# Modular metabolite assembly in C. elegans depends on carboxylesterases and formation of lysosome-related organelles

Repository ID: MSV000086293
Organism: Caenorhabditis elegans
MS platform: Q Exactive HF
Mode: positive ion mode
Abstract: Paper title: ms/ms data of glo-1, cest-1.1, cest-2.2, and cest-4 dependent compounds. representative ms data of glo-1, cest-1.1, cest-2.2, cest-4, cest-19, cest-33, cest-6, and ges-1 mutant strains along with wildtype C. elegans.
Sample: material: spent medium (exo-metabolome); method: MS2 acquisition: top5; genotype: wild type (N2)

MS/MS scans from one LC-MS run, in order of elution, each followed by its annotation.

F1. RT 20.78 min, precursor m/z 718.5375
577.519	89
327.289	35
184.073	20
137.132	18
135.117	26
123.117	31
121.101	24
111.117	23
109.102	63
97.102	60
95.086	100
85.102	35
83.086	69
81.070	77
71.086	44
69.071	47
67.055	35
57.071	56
Composition C39H77NO8P+; not identified further. Confidence 1.00.
Peaks:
  57.071 C4H9+
  67.055 C5H7+
  69.071 C5H9+
  71.086 C5H11+
  81.070 C6H9+
  83.086 C6H11+
  85.102 C6H13+
  95.086 C7H11+
  97.102 C7H13+
  109.102 C8H13+
  111.117 C8H15+
  121.101 C9H13+
  123.117 C9H15+
  135.117 C10H15+
  137.132 C10H17+
  184.073 C5H15NO4P+
  327.289 C20H39O3+
  577.519 C37H69O4+

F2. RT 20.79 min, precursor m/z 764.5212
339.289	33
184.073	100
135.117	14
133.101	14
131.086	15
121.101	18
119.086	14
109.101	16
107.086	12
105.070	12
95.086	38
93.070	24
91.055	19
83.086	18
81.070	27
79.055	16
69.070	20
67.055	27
Composition C43H75NO8P+; not identified further. Class: Glycerophospholipids. Confidence 1.00.
Peaks:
  67.055 C5H7+
  69.070 C5H9+
  79.055 C6H7+
  81.070 C6H9+
  83.086 C6H11+
  91.055 C7H7+
  93.070 C7H9+
  95.086 C7H11+
  105.070 C8H9+
  107.086 C8H11+
  109.101 C8H13+
  119.086 C9H11+
  121.101 C9H13+
  131.086 C10H11+
  133.101 C10H13+
  135.117 C10H15+
  184.073 C5H15NO4P+
  339.289 C21H39O3+

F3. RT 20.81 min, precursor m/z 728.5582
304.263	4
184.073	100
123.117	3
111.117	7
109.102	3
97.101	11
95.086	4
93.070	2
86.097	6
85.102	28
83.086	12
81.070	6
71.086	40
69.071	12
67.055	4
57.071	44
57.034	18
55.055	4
Best ion formula, uncertain: C41H79NO7P+. Confidence 0.74.
Peaks:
  57.034 C3H5O+
  57.071 C4H9+
  69.071 C5H9+
  71.086 C5H11+
  81.070 C6H9+
  83.086 C6H11+
  85.102 C6H13+
  86.097 C5H12N+
  95.086 C7H11+
  97.101 C7H13+
  111.117 C8H15+
  184.073 C5H15NO4P+

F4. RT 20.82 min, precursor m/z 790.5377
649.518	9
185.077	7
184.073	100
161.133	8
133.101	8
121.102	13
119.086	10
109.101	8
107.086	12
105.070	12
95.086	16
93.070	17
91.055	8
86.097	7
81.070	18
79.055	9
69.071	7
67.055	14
Composition C45H77NO8P+; not identified further. Confidence 1.00.
Peaks:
  67.055 C5H7+
  69.071 C5H9+
  79.055 C6H7+
  81.070 C6H9+
  86.097 C5H12N+
  91.055 C7H7+
  93.070 C7H9+
  95.086 C7H11+
  105.070 C8H9+
  107.086 C8H11+
  109.101 C8H13+
  119.086 C9H11+
  121.102 C9H13+
  133.101 C10H13+
  161.133 C12H17+
  184.073 C5H15NO4P+

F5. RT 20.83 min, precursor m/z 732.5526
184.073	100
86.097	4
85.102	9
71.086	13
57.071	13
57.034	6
Lipid: PC 32:1 (C40H78NO8P, [M+H]+).
Peaks:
  57.034 C3H5O+
  57.071 C4H9+
  71.086 C5H11+
  85.102 C6H13+
  86.097 C5H12N+
  184.073 C5H15NO4P+

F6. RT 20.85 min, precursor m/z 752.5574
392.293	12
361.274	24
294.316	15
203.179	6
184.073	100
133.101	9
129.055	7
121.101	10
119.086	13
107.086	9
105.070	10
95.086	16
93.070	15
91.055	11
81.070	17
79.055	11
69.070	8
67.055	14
Composition C43H79NO7P+; not identified further. Class: Glycerophospholipids. Confidence 0.99.
Peaks:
  67.055 C5H7+
  69.070 C5H9+
  79.055 C6H7+
  81.070 C6H9+
  91.055 C7H7+
  93.070 C7H9+
  95.086 C7H11+
  105.070 C8H9+
  107.086 C8H11+
  119.086 C9H11+
  121.101 C9H13+
  129.055 C6H9O3+
  133.101 C10H13+
  184.073 C5H15NO4P+
  203.179 C15H23+
  294.316 C20H40N+
  392.293 C20H43NO4P+

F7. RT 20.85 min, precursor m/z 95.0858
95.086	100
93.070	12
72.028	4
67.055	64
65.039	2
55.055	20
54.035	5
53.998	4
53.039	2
Composition C7H11+; not identified further. May be an in-source fragment. Confidence 1.00.
Peaks:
  55.055 C4H7+ (C3H4 lost)
  67.055 C5H7+ (C2H4 lost)
  95.086 precursor

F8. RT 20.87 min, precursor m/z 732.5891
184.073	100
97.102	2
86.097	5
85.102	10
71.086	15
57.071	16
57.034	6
ether phosphatidylcholine; PC O-33:1; C41H82NO7P; [M+H]+. Only the total of carbons and double bonds is known.
Peaks:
  57.034 C3H5O+
  57.071 C4H9+
  71.086 C5H11+
  85.102 C6H13+
  86.097 C5H12N+
  184.073 C5H15NO4P+

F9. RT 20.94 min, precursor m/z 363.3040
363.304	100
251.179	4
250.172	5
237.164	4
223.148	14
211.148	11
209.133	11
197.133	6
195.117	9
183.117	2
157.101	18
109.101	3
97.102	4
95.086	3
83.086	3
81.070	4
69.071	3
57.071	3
Composition C27H39+; not identified further. Confidence 0.91.
Peaks:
  57.071 C4H9+
  69.071 C5H9+
  81.070 C6H9+
  83.086 C6H11+
  95.086 C7H11+
  97.102 C7H13+
  109.101 C8H13+
  157.101 C12H13+
  183.117 C14H15+
  195.117 C15H15+
  197.133 C15H17+
  209.133 C16H17+
  211.148 C16H19+
  223.148 C17H19+
  237.164 C18H21+
  250.172 C19H22+•
  363.304 precursor

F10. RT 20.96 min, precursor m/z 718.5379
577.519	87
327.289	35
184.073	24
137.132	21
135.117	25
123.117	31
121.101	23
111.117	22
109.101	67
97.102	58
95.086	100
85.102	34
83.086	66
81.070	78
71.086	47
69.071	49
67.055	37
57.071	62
Composition C39H77NO8P+; not identified further. Confidence 1.00.
Peaks:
  57.071 C4H9+
  67.055 C5H7+
  69.071 C5H9+
  71.086 C5H11+
  81.070 C6H9+
  83.086 C6H11+
  85.102 C6H13+
  95.086 C7H11+
  97.102 C7H13+
  109.101 C8H13+
  111.117 C8H15+
  121.101 C9H13+
  123.117 C9H15+
  135.117 C10H15+
  137.132 C10H17+
  184.073 C5H15NO4P+
  327.289 C20H39O3+
  577.519 C37H69O4+

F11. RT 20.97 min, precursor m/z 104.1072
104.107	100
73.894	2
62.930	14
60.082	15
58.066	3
Best structure, with high confidence: Choline, C[N+](C)(C)CCO (C5H14NO, [M]+). Confidence 0.92.
Peaks:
  58.066 C3H8N+ dimethyliminium
  60.082 C3H10N+ protonated trimethylamine
  104.107 precursor
Chance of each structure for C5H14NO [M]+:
  Choline, C[N+](C)(C)CCO (0.92)
  not listed (0.08)

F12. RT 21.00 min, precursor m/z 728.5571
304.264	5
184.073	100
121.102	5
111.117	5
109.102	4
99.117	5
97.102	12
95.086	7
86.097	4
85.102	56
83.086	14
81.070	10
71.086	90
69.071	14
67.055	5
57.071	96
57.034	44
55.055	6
Best ion formula, uncertain: C41H79NO7P+. Confidence 0.74.
Peaks:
  55.055 C4H7+
  57.034 C3H5O+
  57.071 C4H9+
  67.055 C5H7+
  69.071 C5H9+
  71.086 C5H11+
  81.070 C6H9+
  83.086 C6H11+
  85.102 C6H13+
  86.097 C5H12N+
  95.086 C7H11+
  97.102 C7H13+
  99.117 C7H15+
  109.102 C8H13+
  111.117 C8H15+
  121.102 C9H13+
  184.073 C5H15NO4P+
  304.264 C20H34NO+
